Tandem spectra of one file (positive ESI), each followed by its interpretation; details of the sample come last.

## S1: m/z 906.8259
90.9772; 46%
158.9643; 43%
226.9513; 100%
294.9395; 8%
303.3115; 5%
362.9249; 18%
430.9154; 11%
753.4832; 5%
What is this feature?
Unknown. Eluted at 13.2 min.

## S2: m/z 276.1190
72.0449; 16% (C3H6NO+)
73.0290; 100% (C3H5O2+)
90.0554; 14% (C3H8NO2+ loss of C7H10N2O4)
187.0712; 6% (C7H11N2O4+ loss of C3H7NO2)
204.0981; 11% (C7H14N3O4+ loss of C3H4O2)
276.1190; 88% (precursor)
Which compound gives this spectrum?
Ion formula C10H18N3O6+; adduct and structure open. (p = 0.96). Eluted at 13.9 min.

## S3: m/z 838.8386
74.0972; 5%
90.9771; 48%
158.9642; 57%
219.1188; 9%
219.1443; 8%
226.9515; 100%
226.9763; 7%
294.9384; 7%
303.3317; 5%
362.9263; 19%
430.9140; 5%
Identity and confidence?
No confident match or formula. Eluted at 13.0 min.

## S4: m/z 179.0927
68.0501; 6% (C4H6N+ loss of C4H5N3O)
95.0608; 29% (C5H7N2+ loss of C3H4N2O)
97.0400; 5% (C4H5N2O+ loss of C4H6N2)
120.0558; 6% (C6H6N3+ loss of C2H5NO)
137.0822; 100% (C6H9N4+ loss of C2H2O)
179.0927; 14% (precursor)
What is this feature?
Ion formula C8H11N4O+; adduct and structure open. (p = 1.00). Eluted at 14.1 min.

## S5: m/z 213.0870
73.0291; 100% (C3H5O2+ loss of C6H8N2O2)
141.0660; 69% (C6H9N2O2+ loss of C3H4O2)
213.0878; 41% (precursor)
Annotation?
C9H13N2O4+; most likely C9H12N2O4 as [M+H]+. No structure assigned. (p = 0.93). Eluted at 12.0 min.

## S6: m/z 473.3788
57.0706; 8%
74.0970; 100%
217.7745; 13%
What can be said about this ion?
No confident match or formula. Eluted at 12.1 min.

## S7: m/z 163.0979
54.0345; 63% (C3H4N+ loss of C5H7N3)
56.0503; 4% (C3H6N+ loss of C5H5N3)
68.0502; 4% (C4H6N+ loss of C4H5N3)
70.0656; 4% (C4H8N+ loss of C4H3N3)
71.0689; 4%
73.0291; 28%
74.0324; 29%
81.0453; 60% (C4H5N2+ loss of C4H6N2)
82.0530; 5%
95.0608; 11% (C5H7N2+ loss of C3H4N2)
117.0746; 18%
122.0715; 97% (C6H8N3+ loss of C2H3N)
123.0790; 7%
136.0871; 50% (C7H10N3+ loss of HCN)
140.0817; 6%
163.0979; 100% (precursor)
Annotation?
Ion formula C8H11N4+; adduct and structure open. (p = 1.00). Eluted at 11.8 min.

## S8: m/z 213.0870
73.0290; 100% (C3H5O2+ loss of C6H8N2O2)
141.0660; 68% (C6H9N2O2+ loss of C3H4O2)
213.0871; 49% (precursor)
Identity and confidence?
C9H13N2O4+; most likely C9H12N2O4 as [M+H]+. No structure assigned. (p = 0.84). Eluted at 13.9 min.
Candidates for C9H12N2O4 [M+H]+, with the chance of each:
12% 3-[3-(2-carboxyethyl)imidazol-3-ium-1-yl]propanoic acid, O=C([O-])CC[n+]1ccn(CCC(=O)O)c1
88% not listed

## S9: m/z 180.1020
73.0291; 100% (C3H5O2+ loss of C7H9N)
108.0812; 95% (C7H10N+ loss of C3H4O2)
134.0963; 6% (C9H12N+ loss of CH2O2)
138.1029; 24%
180.1012; 65% (precursor)
What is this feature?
Ion formula C10H14NO2+; adduct and structure open. (p = 1.00). Eluted at 13.9 min.

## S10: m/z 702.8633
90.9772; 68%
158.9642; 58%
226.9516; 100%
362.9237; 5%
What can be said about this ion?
Unknown. Eluted at 13.8 min.

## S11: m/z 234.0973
73.0290; 100% (C3H5O2+ loss of C6H11NO4)
116.0706; 4% (C5H10NO2+ loss of C4H6O4)
188.0917; 26% (C8H14NO4+ loss of CH2O2)
234.0975; 5% (precursor)
Best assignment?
Ion formula C9H16NO6+; adduct and structure open. Likely class: Carboxylic acids and derivatives. (p = 0.99). Eluted at 12.6 min.
Candidates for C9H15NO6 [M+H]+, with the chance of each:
42% 2-[bis(2-formyloxyethyl)amino]ethyl formate, O=COCCN(CCOC=O)CCOC=O
5% 3-[bis(2-formyloxyethyl)amino]propanoic acid, O=COCCN(CCOC=O)CCC(=O)O
4% 3-[bis(2-carboxyethyl)amino]propanoic acid, O=C(O)CCN(CCC(=O)O)CCC(=O)O
49% not listed

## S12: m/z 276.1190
72.0450; 13% (C3H6NO+)
73.0290; 100% (C3H5O2+)
89.9123; 6%
90.0554; 17% (C3H8NO2+ loss of C7H10N2O4)
108.9570; 6%
204.0980; 16% (C7H14N3O4+ loss of C3H4O2)
205.7978; 6%
230.1117; 6%
276.1191; 100% (precursor)
What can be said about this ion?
Ion formula C10H18N3O6+; adduct and structure open. (p = 0.96). Eluted at 12.2 min.

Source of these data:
Acquired on: Q Exactive HF
Run type: blank
Study: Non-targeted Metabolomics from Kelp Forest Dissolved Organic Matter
Keywords: Dissolved Organic Matter, DOM, Metabolomics, Kelp, Algae
Accession: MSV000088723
